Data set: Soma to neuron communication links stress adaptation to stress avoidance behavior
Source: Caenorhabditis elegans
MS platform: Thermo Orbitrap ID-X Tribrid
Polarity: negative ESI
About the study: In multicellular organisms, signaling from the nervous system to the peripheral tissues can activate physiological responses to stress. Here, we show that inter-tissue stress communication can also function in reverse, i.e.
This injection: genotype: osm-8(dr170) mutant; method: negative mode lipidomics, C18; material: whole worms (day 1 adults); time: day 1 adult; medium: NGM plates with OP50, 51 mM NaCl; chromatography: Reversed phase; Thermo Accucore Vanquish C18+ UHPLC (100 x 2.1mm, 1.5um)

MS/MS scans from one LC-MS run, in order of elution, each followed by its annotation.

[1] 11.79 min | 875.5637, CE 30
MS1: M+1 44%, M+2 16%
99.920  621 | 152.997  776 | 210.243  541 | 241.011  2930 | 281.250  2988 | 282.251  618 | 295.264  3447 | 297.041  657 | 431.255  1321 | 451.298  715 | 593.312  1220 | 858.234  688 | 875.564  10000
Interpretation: Head-group and chain ions give phosphatidylinositol: PI 18:1_19:1, C46H85O13P, [M-H]-.
Annotated peaks: 875.564 precursor | 451.298 C26H44O4P- | 297.041 C16H9O6- | 295.264 C19H35O2- | 241.011 C6H10O8P- | 152.997 C3H6O5P-

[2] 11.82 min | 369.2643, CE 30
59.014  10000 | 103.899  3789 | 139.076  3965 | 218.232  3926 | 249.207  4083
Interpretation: Composition C21H37O5-; not identified further.
Annotated peaks: 249.207 C13H29O4- | 139.076 C8H11O2- | 59.014 C2H3O2-

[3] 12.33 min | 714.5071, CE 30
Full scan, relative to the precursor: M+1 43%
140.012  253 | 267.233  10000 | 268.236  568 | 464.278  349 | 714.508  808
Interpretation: phosphatidylethanolamine; PE 17:1_17:1; C39H74NO8P; [M-H]-.
Annotated peaks: 714.508 precursor | 267.233 C17H31O2-

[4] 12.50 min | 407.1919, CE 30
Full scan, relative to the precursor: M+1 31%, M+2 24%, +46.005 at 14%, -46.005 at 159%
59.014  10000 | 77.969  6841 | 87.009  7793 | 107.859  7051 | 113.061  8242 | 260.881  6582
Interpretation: Composition C18H31O10-; not identified further. This ion alone may not settle the call.
Annotated peaks: 113.061 C6H9O2- | 87.009 C3H3O3- | 59.014 C2H3O2-

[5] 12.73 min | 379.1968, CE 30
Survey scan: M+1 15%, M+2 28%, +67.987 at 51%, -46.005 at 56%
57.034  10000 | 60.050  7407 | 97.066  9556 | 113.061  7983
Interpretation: Composition C17H31O9-; not identified further.
Annotated peaks: 113.061 C6H9O2- | 97.066 C6H9O- | 57.034 C3H5O-
